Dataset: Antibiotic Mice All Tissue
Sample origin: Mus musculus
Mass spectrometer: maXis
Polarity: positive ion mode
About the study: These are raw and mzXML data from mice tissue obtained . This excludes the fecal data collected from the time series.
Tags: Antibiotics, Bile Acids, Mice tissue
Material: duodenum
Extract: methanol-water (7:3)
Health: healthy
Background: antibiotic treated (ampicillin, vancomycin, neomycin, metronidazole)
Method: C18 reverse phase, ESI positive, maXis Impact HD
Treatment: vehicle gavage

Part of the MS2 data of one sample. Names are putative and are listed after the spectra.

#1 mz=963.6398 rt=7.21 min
- 483.327(23%)
- 482.323(100%)
- 465.318(4%)
- 464.313(17%)
- 342.308(6%)
- 341.304(25%) <C21H41O3+>
#2 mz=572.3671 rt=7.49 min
- 572.371(14%) <C28H56NNaO7P+ precursor>
- 515.298(8%)
- 514.301(33%)
- 513.294(100%) <C25H47NaO7P+ (loss of C3H9N)>
- 469.269(8%) <C23H43NaO6P+>
- 367.319(17%)
- 176.992(5%) <C3H7NaO5P+>
- 146.981(34%) <C2H5NaO4P+>
- 104.107(67%) <C5H14NO+>
- 84.041(4%) <C2H7NNaO+>
#3 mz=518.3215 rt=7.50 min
- 518.319(5%) <C24H50NNaO7P+ precursor>
- 475.280(5%) <C22H45NaO7P+ (loss of C2H5N)>
- 460.268(7%)
- 459.245(18%) <C21H41NaO7P+ (loss of C3H9N)>
- 313.280(5%)
- 184.072(100%)
- 146.982(18%) <C2H5NaO4P+>
- 130.098(4%)
- 104.107(28%) <C5H14NO+>
#4 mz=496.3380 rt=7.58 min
- 355.316(13%)
- 185.076(7%)
- 184.073(100%) <C5H15NO4P+>
- 124.999(11%) <C2H6O4P+>
- 104.105(19%)
#5 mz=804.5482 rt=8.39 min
- 747.497(9%)
- 746.482(5%)
- 745.472(6%)
- 623.501(8%)
- 622.498(5%)
- 621.484(7%)
- 185.074(7%)
- 184.074(100%) <C5H15NO4P+>
- 146.983(21%) <C4H4O4P+>
- 86.097(5%) <C5H12N+>
#6 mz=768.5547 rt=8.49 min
- 627.525(14%)
- 342.311(10%)
- 341.309(13%)
- 337.276(11%) <C24H35N+•>
- 184.074(100%) <C12H10NO+>
- 164.007(11%)
- 146.981(6%)
- 125.002(6%)
- 123.116(6%) <C9H15+>
- 86.096(6%) <C5H12N+>
#7 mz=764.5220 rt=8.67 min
- 627.533(4%) <C41H71O4+>
- 623.508(11%)
- 186.076(16%)
- 185.074(21%)
- 184.072(100%) <C5H15NO4P+>
#8 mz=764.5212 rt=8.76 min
- 624.503(15%)
- 623.497(22%)
- 186.080(17%)
- 185.075(27%)
- 184.072(100%) <C5H15NO4P+>
#9 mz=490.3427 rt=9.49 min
- 473.316(15%) <C29H46O3P+ (loss of NH3)>
- 418.251(12%)
- 417.250(42%)
- 362.194(36%)
- 361.191(100%) <C21H30O3P+>
- 307.134(8%)
- 306.135(12%) <C17H23O3P+•>
- 305.128(59%) <C17H22O3P+>
- 249.073(10%)
- 249.036(7%)
#10 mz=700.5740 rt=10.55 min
- 521.512(6%)
- 520.528(7%)
- 355.069(8%)
- 282.286(11%)
- 265.267(16%)
- 264.270(100%)
- 264.238(12%)
- 252.268(13%) <C17H34N+>
- 184.076(16%)
- 178.905(7%)
#11 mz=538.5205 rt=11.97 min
- 481.263(5%)
- 473.151(5%)
- 471.816(5%)
- 282.278(13%) <C18H36NO+>
- 265.274(19%)
- 264.268(100%) <C18H34N+>
- 240.070(6%)
- 129.987(6%)

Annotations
1 (963.6398): Ion formula C46H97N2O14P2+; adduct and structure open. Class: Glycerophospholipids.
2 (572.3671): Likely formula C28H56NO7P ([M+Na]+, ion C28H56NNaO7P+).
3 (518.3215): Ion formula C24H50NNaO7P+; adduct and structure open. Class: Glycerophospholipids.
4 (496.3380): Ion formula C24H51NO7P+; adduct and structure open.
5 (804.5482): [M+H]+ of PC 38:7, C46H78NO8P.
6 (768.5547): [M+H]+ of PE 38:4, C43H78NO8P.
7 (764.5220): Ion formula C43H75NO8P+; adduct and structure open.
8 (764.5212): Ion formula C43H75NO8P+; adduct and structure open.
9 (490.3427): Ion formula C29H49NO3P+; adduct and structure open. This ion alone may not settle the call.
10 (700.5740): Fragments are those of a hexosylceramide. Mass fits HexCer 18:1;O2/16:0, C40H77NO8, as [M+H]+.
11 (538.5205): [M+H]+ of Cer 18:1;O2/16:0, C34H67NO3 (rule-based lipid annotation).
